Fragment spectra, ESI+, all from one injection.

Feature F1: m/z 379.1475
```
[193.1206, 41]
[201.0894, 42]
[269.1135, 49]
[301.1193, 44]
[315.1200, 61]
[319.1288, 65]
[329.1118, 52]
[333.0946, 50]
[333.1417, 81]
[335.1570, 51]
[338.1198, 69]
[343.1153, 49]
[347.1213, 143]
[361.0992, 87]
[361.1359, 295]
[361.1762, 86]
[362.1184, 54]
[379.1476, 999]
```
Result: Formula C18H22N2O7 ([M+H]+), rings plus double bonds: 9. No structure assigned. It comes off at 153 s.
Peaks:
- m/z 379.1476 precursor
- m/z 361.1359 C18H21N2O6+ (loss of H2O)
- m/z 347.1213 C17H19N2O6+ (loss of CH4O)
- m/z 338.1198 C16H20NO7+ (loss of C2H3N)
- m/z 335.1570 C17H23N2O5+ (loss of CO2)
- m/z 333.1417 C17H21N2O5+ (loss of CH2O2)
- m/z 333.0946 C17H17O7+ (loss of CH6N2)
- m/z 201.0894 C13H13O2+
- m/z 193.1206 C12H17O2+

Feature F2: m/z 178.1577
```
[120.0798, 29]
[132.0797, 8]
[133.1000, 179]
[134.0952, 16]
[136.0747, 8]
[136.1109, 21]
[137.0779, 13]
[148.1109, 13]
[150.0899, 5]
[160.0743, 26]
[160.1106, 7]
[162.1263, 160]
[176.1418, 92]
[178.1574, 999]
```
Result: C12H20N+; most likely C12H19N as [M+H]+. No structure assigned. Class: Benzene and substituted derivatives. It comes off at 156 s.
Peaks:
- m/z 178.1574 precursor
- m/z 162.1263 C11H16N+ (loss of CH4)
- m/z 148.1109 C10H14N+ (loss of C2H6)
- m/z 136.1109 C9H14N+ (loss of C3H6)
- m/z 134.0952 C9H12N+ (loss of C3H8)
- m/z 133.1000 C10H13+ (loss of C2H7N)
- m/z 120.0798 C8H10N+ (loss of C4H10)
Candidates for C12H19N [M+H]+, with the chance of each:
- 2,6-Diisopropylaniline, CC(C)c1cccc(C(C)C)c1N, p=31%
- not listed, p=69%

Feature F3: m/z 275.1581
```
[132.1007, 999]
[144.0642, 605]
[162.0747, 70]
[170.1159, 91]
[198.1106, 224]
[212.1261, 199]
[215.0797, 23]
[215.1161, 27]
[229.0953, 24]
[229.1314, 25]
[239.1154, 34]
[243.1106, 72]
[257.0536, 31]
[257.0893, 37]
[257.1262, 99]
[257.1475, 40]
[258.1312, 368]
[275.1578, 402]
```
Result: C12H23N2O5+; most likely C12H22N2O5 as [M+H]+. No structure assigned. It comes off at 160 s.
Peaks:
- m/z 275.1578 precursor
- m/z 258.1312 C12H20NO5+ (loss of NH3)
- m/z 212.1261 C11H18NO3+ (loss of CH5NO2)
- m/z 198.1106 C10H16NO3+ (loss of C2H7NO2)
- m/z 170.1159 C9H16NO2+
- m/z 162.0747 C6H12NO4+
- m/z 144.0642 C6H10NO3+
- m/z 132.1007 C6H14NO2+

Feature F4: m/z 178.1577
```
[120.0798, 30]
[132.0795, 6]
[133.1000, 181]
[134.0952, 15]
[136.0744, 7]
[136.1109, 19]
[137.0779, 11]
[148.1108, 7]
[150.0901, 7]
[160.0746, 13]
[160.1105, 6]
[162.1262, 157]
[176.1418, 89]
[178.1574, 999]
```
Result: C12H20N+; most likely C12H19N as [M+H]+. No structure assigned. It comes off at 161 s.
Peaks:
- m/z 178.1574 precursor
- m/z 162.1262 C11H16N+ (loss of CH4)
- m/z 136.1109 C9H14N+ (loss of C3H6)
- m/z 134.0952 C9H12N+ (loss of C3H8)
- m/z 133.1000 C10H13+ (loss of C2H7N)
- m/z 120.0798 C8H10N+ (loss of C4H10)
Candidates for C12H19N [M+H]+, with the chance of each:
- 2,6-Diisopropylaniline, CC(C)c1cccc(C(C)C)c1N, p=31%
- not listed, p=69%

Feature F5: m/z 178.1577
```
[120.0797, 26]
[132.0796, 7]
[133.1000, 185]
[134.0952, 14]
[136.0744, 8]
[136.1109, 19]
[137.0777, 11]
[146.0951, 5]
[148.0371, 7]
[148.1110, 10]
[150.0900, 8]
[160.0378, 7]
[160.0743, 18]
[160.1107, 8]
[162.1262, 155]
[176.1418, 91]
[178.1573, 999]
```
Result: C12H20N+; most likely C12H19N as [M+H]+. No structure assigned. It comes off at 168 s.
Peaks:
- m/z 178.1573 precursor
- m/z 162.1262 C11H16N+ (loss of CH4)
- m/z 148.1110 C10H14N+ (loss of C2H6)
- m/z 136.1109 C9H14N+ (loss of C3H6)
- m/z 134.0952 C9H12N+ (loss of C3H8)
- m/z 133.1000 C10H13+ (loss of C2H7N)
- m/z 120.0797 C8H10N+ (loss of C4H10)
Candidates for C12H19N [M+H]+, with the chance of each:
- 2,6-Diisopropylaniline, CC(C)c1cccc(C(C)C)c1N, p=31%
- not listed, p=69%

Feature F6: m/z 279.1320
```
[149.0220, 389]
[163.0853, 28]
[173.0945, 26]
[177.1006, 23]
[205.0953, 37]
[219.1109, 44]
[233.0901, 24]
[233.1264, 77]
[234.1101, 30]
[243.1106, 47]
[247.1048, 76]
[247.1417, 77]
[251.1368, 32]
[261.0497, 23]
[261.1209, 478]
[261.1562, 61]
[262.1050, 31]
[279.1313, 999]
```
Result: Composition C14H19N2O4+; not identified further. It comes off at 170 s.
Peaks:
- m/z 279.1313 precursor
- m/z 262.1050 C14H16NO4+ (loss of NH3)
- m/z 261.1209 C14H17N2O3+ (loss of H2O)
- m/z 251.1368 C13H19N2O3+ (loss of CO)
- m/z 247.1048 C13H15N2O3+ (loss of CH4O)
- m/z 243.1106 C14H15N2O2+ (loss of 2 H2O)
- m/z 234.1101 C13H16NO3+ (loss of CH3NO)
- m/z 233.1264 C13H17N2O2+ (loss of CH2O2)
- m/z 233.0901 C12H13N2O3+ (loss of C2H6O)
- m/z 219.1109 C12H15N2O2+ (loss of C2H4O2)
- m/z 205.0953 C11H13N2O2+ (loss of C3H6O2)
- m/z 177.1006 C10H13N2O+
- m/z 173.0945 C12H13O+
- m/z 163.0853 C9H11N2O+
- m/z 149.0220 C8H5O3+

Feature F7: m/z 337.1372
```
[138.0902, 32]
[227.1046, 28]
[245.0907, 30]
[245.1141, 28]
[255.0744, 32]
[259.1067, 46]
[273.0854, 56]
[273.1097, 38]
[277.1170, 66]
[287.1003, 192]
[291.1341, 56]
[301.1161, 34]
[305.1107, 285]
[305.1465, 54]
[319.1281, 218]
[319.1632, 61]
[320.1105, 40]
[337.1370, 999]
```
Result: Composition C16H21N2O6+; not identified further. It comes off at 171 s.
Peaks:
- m/z 337.1370 precursor
- m/z 320.1105 C16H18NO6+ (loss of NH3)
- m/z 305.1107 C15H17N2O5+ (loss of CH4O)
- m/z 301.1161 C16H17N2O4+ (loss of 2 H2O)
- m/z 287.1003 C15H15N2O4+ (loss of CH6O2)
- m/z 273.0854 C14H13N2O4+ (loss of C2H8O2)
- m/z 255.0744 C14H11N2O3+ (loss of C2H10O3)
- m/z 245.1141 C15H17O3+ (loss of CH4N2O3)
- m/z 245.0907 C13H13N2O3+ (loss of C3H8O3)
- m/z 227.1046 C15H15O2+
- m/z 138.0902 C8H12NO+

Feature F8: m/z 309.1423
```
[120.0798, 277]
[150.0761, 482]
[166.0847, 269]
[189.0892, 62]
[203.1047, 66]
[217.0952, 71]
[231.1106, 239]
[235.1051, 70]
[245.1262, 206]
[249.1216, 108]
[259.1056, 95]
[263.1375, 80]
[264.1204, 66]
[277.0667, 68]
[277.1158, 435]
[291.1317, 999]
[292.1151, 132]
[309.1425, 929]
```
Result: C15H21N2O5+; most likely C15H20N2O5 as [M+H]+. No structure assigned. Class: Carboxylic acids and derivatives. It comes off at 172 s.
Peaks:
- m/z 309.1425 precursor
- m/z 292.1151 C15H18NO5+ (loss of NH3)
- m/z 291.1317 C15H19N2O4+ (loss of H2O)
- m/z 277.1158 C14H17N2O4+ (loss of CH4O)
- m/z 264.1204 C14H18NO4+ (loss of CH3NO)
- m/z 263.1375 C14H19N2O3+ (loss of CH2O2)
- m/z 259.1056 C14H15N2O3+ (loss of CH6O2)
- m/z 249.1216 C13H17N2O3+ (loss of C2H4O2)
- m/z 245.1262 C14H17N2O2+ (loss of CH2O2 + H2O)
- m/z 235.1051 C12H15N2O3+ (loss of C3H6O2)
- m/z 231.1106 C13H15N2O2+ (loss of C2H6O3)
- m/z 217.0952 C12H13N2O2+ (loss of C3H8O3)
- m/z 203.1047 C13H15O2+
- m/z 189.0892 C12H13O2+
- m/z 166.0847 C9H12NO2+
- m/z 120.0798 C8H10N+

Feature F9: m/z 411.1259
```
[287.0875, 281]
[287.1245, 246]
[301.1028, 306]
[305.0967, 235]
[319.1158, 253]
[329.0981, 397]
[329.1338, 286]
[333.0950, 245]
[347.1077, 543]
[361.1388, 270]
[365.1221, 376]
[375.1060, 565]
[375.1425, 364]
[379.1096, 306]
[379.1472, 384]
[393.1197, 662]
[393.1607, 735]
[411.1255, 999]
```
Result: No confident match or formula. It comes off at 173 s.

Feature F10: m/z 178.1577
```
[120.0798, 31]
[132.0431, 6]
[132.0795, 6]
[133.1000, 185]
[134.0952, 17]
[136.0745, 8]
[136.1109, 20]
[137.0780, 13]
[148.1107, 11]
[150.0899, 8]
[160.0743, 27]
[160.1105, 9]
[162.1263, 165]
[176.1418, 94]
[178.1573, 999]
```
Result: C12H20N+; most likely C12H19N as [M+H]+. No structure assigned. It comes off at 178 s.
Peaks:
- m/z 178.1573 precursor
- m/z 162.1263 C11H16N+ (loss of CH4)
- m/z 148.1107 C10H14N+ (loss of C2H6)
- m/z 136.1109 C9H14N+ (loss of C3H6)
- m/z 134.0952 C9H12N+ (loss of C3H8)
- m/z 133.1000 C10H13+ (loss of C2H7N)
- m/z 120.0798 C8H10N+ (loss of C4H10)
Candidates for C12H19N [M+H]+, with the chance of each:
- 2,6-Diisopropylaniline, CC(C)c1cccc(C(C)C)c1N, p=31%
- not listed, p=69%

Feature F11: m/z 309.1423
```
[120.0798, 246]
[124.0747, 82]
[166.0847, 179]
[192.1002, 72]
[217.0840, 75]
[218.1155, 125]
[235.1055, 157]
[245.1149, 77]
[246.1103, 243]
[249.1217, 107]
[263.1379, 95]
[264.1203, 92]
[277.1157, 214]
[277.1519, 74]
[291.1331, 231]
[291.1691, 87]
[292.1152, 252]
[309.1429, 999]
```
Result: Composition C15H21N2O5+; not identified further. It comes off at 184 s.
Peaks:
- m/z 309.1429 precursor
- m/z 292.1152 C15H18NO5+ (loss of NH3)
- m/z 277.1157 C14H17N2O4+ (loss of CH4O)
- m/z 264.1203 C14H18NO4+ (loss of CH3NO)
- m/z 249.1217 C13H17N2O3+ (loss of C2H4O2)
- m/z 246.1103 C14H16NO3+ (loss of CH5NO2)
- m/z 235.1055 C12H15N2O3+ (loss of C3H6O2)
- m/z 218.1155 C13H16NO2+ (loss of C2H5NO3)
- m/z 217.0840 C13H13O3+ (loss of C2H8N2O2)
- m/z 192.1002 C11H14NO2+
- m/z 166.0847 C9H12NO2+
- m/z 124.0747 C7H10NO+
- m/z 120.0798 C8H10N+

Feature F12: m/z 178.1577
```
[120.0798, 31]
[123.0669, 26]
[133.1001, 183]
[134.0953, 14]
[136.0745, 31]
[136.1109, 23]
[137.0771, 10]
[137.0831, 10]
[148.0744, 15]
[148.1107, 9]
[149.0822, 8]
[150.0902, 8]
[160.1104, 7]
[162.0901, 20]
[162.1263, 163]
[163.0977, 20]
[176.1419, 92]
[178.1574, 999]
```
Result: C12H20N+; most likely C12H19N as [M+H]+. No structure assigned. Class: Benzene and substituted derivatives. It comes off at 185 s.
Peaks:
- m/z 178.1574 precursor
- m/z 162.1263 C11H16N+ (loss of CH4)
- m/z 148.1107 C10H14N+ (loss of C2H6)
- m/z 136.1109 C9H14N+ (loss of C3H6)
- m/z 134.0953 C9H12N+ (loss of C3H8)
- m/z 133.1001 C10H13+ (loss of C2H7N)
- m/z 120.0798 C8H10N+ (loss of C4H10)
Candidates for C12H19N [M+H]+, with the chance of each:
- 2,6-Diisopropylaniline, CC(C)c1cccc(C(C)C)c1N, p=15%
- not listed, p=85%

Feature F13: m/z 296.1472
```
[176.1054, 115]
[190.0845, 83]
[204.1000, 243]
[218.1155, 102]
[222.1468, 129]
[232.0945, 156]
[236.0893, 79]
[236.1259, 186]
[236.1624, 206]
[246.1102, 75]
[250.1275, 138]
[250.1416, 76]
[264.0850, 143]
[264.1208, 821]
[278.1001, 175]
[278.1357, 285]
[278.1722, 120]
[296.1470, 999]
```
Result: Composition C15H22NO5+; not identified further. It comes off at 185 s.
Peaks:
- m/z 296.1470 precursor
- m/z 278.1357 C15H20NO4+ (loss of H2O)
- m/z 264.1208 C14H18NO4+ (loss of CH4O)
- m/z 250.1416 C14H20NO3+ (loss of CH2O2)
- m/z 246.1102 C14H16NO3+ (loss of CH6O2)
- m/z 236.1259 C13H18NO3+ (loss of C2H4O2)
- m/z 236.0893 C12H14NO4+ (loss of C3H8O)
- m/z 232.0945 C13H14NO3+ (loss of C2H8O2)
- m/z 222.1468 C13H20NO2+ (loss of C2H2O3)
- m/z 218.1155 C13H16NO2+ (loss of C2H6O3)
- m/z 204.1000 C12H14NO2+ (loss of C3H8O3)
- m/z 190.0845 C11H12NO2+
- m/z 176.1054 C11H14NO+

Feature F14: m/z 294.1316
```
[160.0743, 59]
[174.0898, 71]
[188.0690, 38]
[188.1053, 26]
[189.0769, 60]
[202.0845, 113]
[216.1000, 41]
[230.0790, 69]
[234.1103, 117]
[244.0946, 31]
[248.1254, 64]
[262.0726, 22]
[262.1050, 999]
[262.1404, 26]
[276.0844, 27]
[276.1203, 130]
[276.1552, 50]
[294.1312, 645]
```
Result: C15H20NO5+; most likely C15H19NO5 as [M+H]+. No structure assigned. It comes off at 186 s.
Peaks:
- m/z 294.1312 precursor
- m/z 276.1203 C15H18NO4+ (loss of H2O)
- m/z 262.1050 C14H16NO4+ (loss of CH4O)
- m/z 248.1254 C14H18NO3+ (loss of CH2O2)
- m/z 234.1103 C13H16NO3+ (loss of C2H4O2)
- m/z 230.0790 C13H12NO3+ (loss of C2H8O2)
- m/z 216.1000 C13H14NO2+ (loss of C2H6O3)
- m/z 202.0845 C12H12NO2+ (loss of C3H8O3)
- m/z 174.0898 C11H12NO+
- m/z 160.0743 C10H10NO+

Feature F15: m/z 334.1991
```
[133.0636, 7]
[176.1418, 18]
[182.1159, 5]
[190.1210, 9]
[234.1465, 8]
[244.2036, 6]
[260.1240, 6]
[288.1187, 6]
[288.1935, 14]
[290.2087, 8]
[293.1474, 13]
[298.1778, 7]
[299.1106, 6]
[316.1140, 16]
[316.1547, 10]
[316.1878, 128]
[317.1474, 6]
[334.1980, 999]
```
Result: C19H28NO4+; most likely C19H27NO4 as [M+H]+. No structure assigned. It comes off at 188 s.
Peaks:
- m/z 334.1980 precursor
- m/z 316.1878 C19H26NO3+ (loss of H2O)
- m/z 298.1778 C19H24NO2+ (loss of 2 H2O)
- m/z 290.2087 C18H28NO2+ (loss of CO2)
- m/z 288.1935 C18H26NO2+ (loss of CH2O2)
- m/z 244.2036 C17H26N+ (loss of C2H2O4)
- m/z 234.1465 C14H20NO2+
- m/z 190.1210 C12H16NO+
- m/z 182.1159 C10H16NO2+
- m/z 176.1418 C12H18N+
- m/z 133.0636 C9H9O+

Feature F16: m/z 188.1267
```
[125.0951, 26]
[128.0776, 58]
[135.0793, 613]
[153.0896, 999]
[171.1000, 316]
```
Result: C9H18NO3+; most likely C9H14O3 as [M+NH4]+. No structure assigned. It comes off at 191 s.
Peaks:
- m/z 171.1000 C9H15O3+ (loss of NH3)
- m/z 153.0896 C9H13O2+ (loss of H2O + NH3)
- m/z 135.0793 C9H11O+ (loss of 2 H2O + NH3)
Candidates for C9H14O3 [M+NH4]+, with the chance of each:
- 5-(4-oxopentyl)oxolan-2-one, CC(=O)CCCC1CCC(=O)O1, p=22%
- 6-(3-oxobutyl)oxan-2-one, CC(=O)CCC1CCCC(=O)O1, p=4%
- not listed, p=74%

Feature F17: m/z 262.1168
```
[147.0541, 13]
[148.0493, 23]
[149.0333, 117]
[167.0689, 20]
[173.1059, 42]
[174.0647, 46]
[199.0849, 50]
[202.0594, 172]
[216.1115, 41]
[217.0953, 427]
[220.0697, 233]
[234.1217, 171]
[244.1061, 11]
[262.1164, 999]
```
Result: C13H15N3O3, seen as [M+H]+. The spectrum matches Imazapyr, CC(C)C1(C)N=C(c2ncccc2C(=O)O)NC1=O (MSI level 2). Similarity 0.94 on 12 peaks. It comes off at 192 s.
Peaks:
- m/z 262.1164 precursor
- m/z 244.1061 C13H14N3O2+ (loss of H2O)
- m/z 234.1217 C12H16N3O2+ (loss of CO)
- m/z 220.0697 C10H10N3O3+ (loss of C3H6)
- m/z 217.0953 C12H13N2O2+ (loss of CH3NO)
- m/z 216.1115 C12H14N3O+ (loss of CH2O2)
- m/z 202.0594 C10H8N3O2+ (loss of C3H8O)
- m/z 199.0849 C12H11N2O+ (loss of CH5NO2)
- m/z 174.0647 C9H8N3O+ (loss of C4H8O2)
- m/z 173.1059 C11H13N2+ (loss of C2H3NO3)
- m/z 149.0333 C7H5N2O2+
- m/z 148.0493 C7H6N3O+
- m/z 147.0541 C8H7N2O+

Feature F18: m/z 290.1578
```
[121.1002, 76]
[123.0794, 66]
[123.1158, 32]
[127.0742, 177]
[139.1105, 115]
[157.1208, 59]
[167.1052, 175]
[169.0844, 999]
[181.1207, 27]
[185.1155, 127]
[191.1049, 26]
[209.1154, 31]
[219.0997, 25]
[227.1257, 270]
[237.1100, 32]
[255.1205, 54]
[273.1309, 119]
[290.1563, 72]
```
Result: Composition C13H24NO6+; not identified further. It comes off at 194 s.
Peaks:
- m/z 290.1563 precursor
- m/z 273.1309 C13H21O6+ (loss of NH3)
- m/z 255.1205 C13H19O5+ (loss of H2O + NH3)
- m/z 227.1257 C12H19O4+ (loss of CH5NO2)
- m/z 185.1155 C10H17O3+
- m/z 169.0844 C9H13O3+
- m/z 167.1052 C10H15O2+
- m/z 157.1208 C9H17O2+
- m/z 139.1105 C9H15O+
- m/z 127.0742 C7H11O2+
- m/z 123.0794 C8H11O+
- m/z 121.1002 C9H13+

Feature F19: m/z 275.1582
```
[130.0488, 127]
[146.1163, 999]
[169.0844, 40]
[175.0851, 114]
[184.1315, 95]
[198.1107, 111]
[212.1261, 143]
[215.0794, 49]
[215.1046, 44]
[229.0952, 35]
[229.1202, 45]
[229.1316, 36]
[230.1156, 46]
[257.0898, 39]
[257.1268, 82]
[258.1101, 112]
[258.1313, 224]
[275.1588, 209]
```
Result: C12H23N2O5+; most likely C12H22N2O5 as [M+H]+. No structure assigned. Class: Carboxylic acids and derivatives. It comes off at 194 s.
Peaks:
- m/z 275.1588 precursor
- m/z 258.1313 C12H20NO5+ (loss of NH3)
- m/z 212.1261 C11H18NO3+ (loss of CH5NO2)
- m/z 198.1107 C10H16NO3+ (loss of C2H7NO2)
- m/z 184.1315 C10H18NO2+ (loss of C2H5NO3)
- m/z 175.0851 C10H11N2O+
- m/z 169.0844 C9H13O3+
- m/z 146.1163 C7H16NO2+
- m/z 130.0488 C5H8NO3+

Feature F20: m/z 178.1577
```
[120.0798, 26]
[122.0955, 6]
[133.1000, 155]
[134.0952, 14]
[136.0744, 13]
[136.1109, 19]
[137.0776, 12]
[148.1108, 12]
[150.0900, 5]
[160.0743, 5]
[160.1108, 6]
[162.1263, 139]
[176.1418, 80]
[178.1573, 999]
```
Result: C12H20N+; most likely C12H19N as [M+H]+. No structure assigned. It comes off at 195 s.
Peaks:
- m/z 178.1573 precursor
- m/z 162.1263 C11H16N+ (loss of CH4)
- m/z 148.1108 C10H14N+ (loss of C2H6)
- m/z 136.1109 C9H14N+ (loss of C3H6)
- m/z 134.0952 C9H12N+ (loss of C3H8)
- m/z 133.1000 C10H13+ (loss of C2H7N)
- m/z 120.0798 C8H10N+ (loss of C4H10)
Candidates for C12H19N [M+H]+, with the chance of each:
- 2,6-Diisopropylaniline, CC(C)c1cccc(C(C)C)c1N, p=31%
- not listed, p=69%

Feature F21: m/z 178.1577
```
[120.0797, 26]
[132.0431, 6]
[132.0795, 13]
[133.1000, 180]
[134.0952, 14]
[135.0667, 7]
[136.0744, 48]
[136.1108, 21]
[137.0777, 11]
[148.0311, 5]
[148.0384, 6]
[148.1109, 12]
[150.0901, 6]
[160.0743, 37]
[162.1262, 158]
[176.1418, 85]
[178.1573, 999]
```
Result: C12H20N+; most likely C12H19N as [M+H]+. No structure assigned. It comes off at 201 s.
Peaks:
- m/z 178.1573 precursor
- m/z 162.1262 C11H16N+ (loss of CH4)
- m/z 148.1109 C10H14N+ (loss of C2H6)
- m/z 136.1108 C9H14N+ (loss of C3H6)
- m/z 134.0952 C9H12N+ (loss of C3H8)
- m/z 133.1000 C10H13+ (loss of C2H7N)
- m/z 120.0797 C8H10N+ (loss of C4H10)
Candidates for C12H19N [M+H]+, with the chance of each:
- 2,6-Diisopropylaniline, CC(C)c1cccc(C(C)C)c1N, p=30%
- not listed, p=70%

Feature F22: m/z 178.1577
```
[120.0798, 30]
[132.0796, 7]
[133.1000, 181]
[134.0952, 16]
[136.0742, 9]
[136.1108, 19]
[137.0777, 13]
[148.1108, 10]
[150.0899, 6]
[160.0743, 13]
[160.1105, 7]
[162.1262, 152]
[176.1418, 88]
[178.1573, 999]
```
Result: C12H20N+; most likely C12H19N as [M+H]+. No structure assigned. It comes off at 208 s.
Peaks:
- m/z 178.1573 precursor
- m/z 162.1262 C11H16N+ (loss of CH4)
- m/z 148.1108 C10H14N+ (loss of C2H6)
- m/z 136.1108 C9H14N+ (loss of C3H6)
- m/z 134.0952 C9H12N+ (loss of C3H8)
- m/z 133.1000 C10H13+ (loss of C2H7N)
- m/z 120.0798 C8H10N+ (loss of C4H10)
Candidates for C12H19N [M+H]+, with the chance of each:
- 2,6-Diisopropylaniline, CC(C)c1cccc(C(C)C)c1N, p=31%
- not listed, p=69%

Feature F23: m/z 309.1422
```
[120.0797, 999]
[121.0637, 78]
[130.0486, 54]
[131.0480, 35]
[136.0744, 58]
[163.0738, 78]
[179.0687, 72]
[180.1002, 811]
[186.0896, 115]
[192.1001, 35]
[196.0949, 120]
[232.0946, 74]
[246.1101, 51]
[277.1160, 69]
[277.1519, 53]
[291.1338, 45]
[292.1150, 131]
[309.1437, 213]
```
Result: C15H21N2O5+; most likely C15H20N2O5 as [M+H]+. No structure assigned. Class: Carboxylic acids and derivatives. It comes off at 209 s.
Peaks:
- m/z 309.1437 precursor
- m/z 292.1150 C15H18NO5+ (loss of NH3)
- m/z 277.1160 C14H17N2O4+ (loss of CH4O)
- m/z 246.1101 C14H16NO3+ (loss of CH5NO2)
- m/z 232.0946 C13H14NO3+ (loss of C2H7NO2)
- m/z 196.0949 C10H14NO3+
- m/z 186.0896 C12H12NO+
- m/z 180.1002 C10H14NO2+
- m/z 179.0687 C10H11O3+
- m/z 163.0738 C10H11O2+
- m/z 136.0744 C8H10NO+
- m/z 130.0486 C5H8NO3+
- m/z 121.0637 C8H9O+
- m/z 120.0797 C8H10N+
Candidates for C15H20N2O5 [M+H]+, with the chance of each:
- COC(=O)C(Cc1ccccc1)NC(=O)CCC(N)C(=O)O (in silico), p=23%
- not listed, p=77%

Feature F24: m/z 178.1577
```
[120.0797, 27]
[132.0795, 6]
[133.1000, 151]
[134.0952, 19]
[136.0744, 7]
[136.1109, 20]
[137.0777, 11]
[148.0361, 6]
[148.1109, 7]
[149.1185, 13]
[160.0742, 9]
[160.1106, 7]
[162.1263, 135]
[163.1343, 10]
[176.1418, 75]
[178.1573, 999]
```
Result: C12H20N+; most likely C12H19N as [M+H]+. No structure assigned. Class: Benzene and substituted derivatives. It comes off at 214 s.
Peaks:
- m/z 178.1573 precursor
- m/z 162.1263 C11H16N+ (loss of CH4)
- m/z 148.1109 C10H14N+ (loss of C2H6)
- m/z 136.1109 C9H14N+ (loss of C3H6)
- m/z 134.0952 C9H12N+ (loss of C3H8)
- m/z 133.1000 C10H13+ (loss of C2H7N)
- m/z 120.0797 C8H10N+ (loss of C4H10)
Candidates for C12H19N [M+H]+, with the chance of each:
- 2,6-Diisopropylaniline, CC(C)c1cccc(C(C)C)c1N, p=31%
- not listed, p=69%

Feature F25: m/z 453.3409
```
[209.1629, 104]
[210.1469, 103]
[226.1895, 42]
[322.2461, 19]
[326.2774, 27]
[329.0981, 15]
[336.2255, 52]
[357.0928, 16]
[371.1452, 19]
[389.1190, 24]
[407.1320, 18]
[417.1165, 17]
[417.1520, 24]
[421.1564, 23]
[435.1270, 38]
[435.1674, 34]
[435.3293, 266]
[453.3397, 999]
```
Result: Composition C24H45N4O4+; not identified further. It comes off at 216 s.
Peaks:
- m/z 453.3397 precursor
- m/z 435.3293 C24H43N4O3+ (loss of H2O)
- m/z 336.2255 C18H30N3O3+
- m/z 326.2774 C18H36N3O2+
- m/z 322.2461 C18H32N3O2+
- m/z 226.1895 C12H24N3O+
- m/z 210.1469 C12H20NO2+
- m/z 209.1629 C12H21N2O+

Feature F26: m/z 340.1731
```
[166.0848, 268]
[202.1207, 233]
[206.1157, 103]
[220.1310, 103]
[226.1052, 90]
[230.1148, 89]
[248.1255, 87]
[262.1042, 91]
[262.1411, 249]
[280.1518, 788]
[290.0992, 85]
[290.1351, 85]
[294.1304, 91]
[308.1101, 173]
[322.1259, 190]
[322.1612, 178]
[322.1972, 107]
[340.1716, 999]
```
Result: C17H26NO6+; most likely C17H25NO6 as [M+H]+. No structure assigned. It comes off at 217 s.
Peaks:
- m/z 340.1716 precursor
- m/z 322.1612 C17H24NO5+ (loss of H2O)
- m/z 294.1304 C15H20NO5+ (loss of C2H6O)
- m/z 290.1351 C16H20NO4+ (loss of CH6O2)
- m/z 280.1518 C15H22NO4+ (loss of C2H4O2)
- m/z 262.1411 C15H20NO3+ (loss of C2H6O3)
- m/z 262.1042 C14H16NO4+ (loss of C3H10O2)
- m/z 248.1255 C14H18NO3+ (loss of C3H8O3)
- m/z 230.1148 C14H16NO2+
- m/z 226.1052 C11H16NO4+
- m/z 220.1310 C13H18NO2+
- m/z 206.1157 C12H16NO2+
- m/z 202.1207 C13H16NO+
- m/z 166.0848 C9H12NO2+

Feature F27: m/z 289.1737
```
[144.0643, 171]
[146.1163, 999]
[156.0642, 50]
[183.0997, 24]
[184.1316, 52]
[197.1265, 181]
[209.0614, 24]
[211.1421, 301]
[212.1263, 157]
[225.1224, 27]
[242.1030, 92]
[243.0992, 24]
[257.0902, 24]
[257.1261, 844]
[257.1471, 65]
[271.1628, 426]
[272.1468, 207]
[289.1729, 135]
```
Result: C13H25N2O5+; most likely C13H24N2O5 as [M+H]+. No structure assigned. It comes off at 218 s.
Peaks:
- m/z 289.1729 precursor
- m/z 272.1468 C13H22NO5+ (loss of NH3)
- m/z 271.1628 C13H23N2O4+ (loss of H2O)
- m/z 257.1471 C12H21N2O4+ (loss of CH4O)
- m/z 212.1263 C11H18NO3+ (loss of C2H7NO2)
- m/z 211.1421 C11H19N2O2+ (loss of C2H6O3)
- m/z 197.1265 C10H17N2O2+ (loss of C3H8O3)
- m/z 184.1316 C10H18NO2+
- m/z 156.0642 C7H10NO3+
- m/z 146.1163 C7H16NO2+
- m/z 144.0643 C6H10NO3+
Candidates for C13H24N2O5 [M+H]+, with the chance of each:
- COC(=O)C(N)CCC(=O)NC(CC(C)C)C(=O)OC (in silico), p=12%
- not listed, p=88%

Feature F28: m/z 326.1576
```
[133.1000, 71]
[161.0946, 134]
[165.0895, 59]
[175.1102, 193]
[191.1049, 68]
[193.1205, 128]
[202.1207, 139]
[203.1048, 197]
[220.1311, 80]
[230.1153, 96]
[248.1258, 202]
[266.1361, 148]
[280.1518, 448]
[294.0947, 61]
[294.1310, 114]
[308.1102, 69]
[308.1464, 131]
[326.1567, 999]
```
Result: C16H24NO6+; most likely C16H23NO6 as [M+H]+. No structure assigned. It comes off at 218 s.
Peaks:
- m/z 326.1567 precursor
- m/z 308.1464 C16H22NO5+ (loss of H2O)
- m/z 294.1310 C15H20NO5+ (loss of CH4O)
- m/z 280.1518 C15H22NO4+ (loss of CH2O2)
- m/z 266.1361 C14H20NO4+ (loss of C2H4O2)
- m/z 248.1258 C14H18NO3+ (loss of C2H6O3)
- m/z 230.1153 C14H16NO2+ (loss of C2H8O4)
- m/z 220.1311 C13H18NO2+
- m/z 203.1048 C13H15O2+
- m/z 202.1207 C13H16NO+
- m/z 193.1205 C12H17O2+
- m/z 191.1049 C12H15O2+
- m/z 175.1102 C12H15O+
- m/z 165.0895 C10H13O2+
- m/z 161.0946 C11H13O+
- m/z 133.1000 C10H13+

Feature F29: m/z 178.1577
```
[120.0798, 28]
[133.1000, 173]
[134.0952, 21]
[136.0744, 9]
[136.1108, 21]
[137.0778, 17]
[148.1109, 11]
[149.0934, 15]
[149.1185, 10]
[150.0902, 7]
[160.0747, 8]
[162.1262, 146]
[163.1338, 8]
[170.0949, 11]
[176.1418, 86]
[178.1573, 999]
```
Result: C12H20N+; most likely C12H19N as [M+H]+. No structure assigned. It comes off at 223 s.
Peaks:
- m/z 178.1573 precursor
- m/z 162.1262 C11H16N+ (loss of CH4)
- m/z 148.1109 C10H14N+ (loss of C2H6)
- m/z 136.1108 C9H14N+ (loss of C3H6)
- m/z 134.0952 C9H12N+ (loss of C3H8)
- m/z 133.1000 C10H13+ (loss of C2H7N)
- m/z 120.0798 C8H10N+ (loss of C4H10)
Candidates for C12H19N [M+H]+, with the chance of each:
- 2,6-Diisopropylaniline, CC(C)c1cccc(C(C)C)c1N, p=31%
- not listed, p=69%

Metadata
Listed for the study as a whole: Synechococcus, environmental samples
MS platform: Orbitrap Fusion
Preparation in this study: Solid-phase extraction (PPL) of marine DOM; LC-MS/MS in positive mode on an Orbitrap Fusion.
Run details: material: algal extract diluted in marine DOM; method: positive mode MS2, Orbitrap Fusion
Dataset: DOM Interlab-LCMS 2021 - lab20
Tags: DOM, Inter-Lab study
Repository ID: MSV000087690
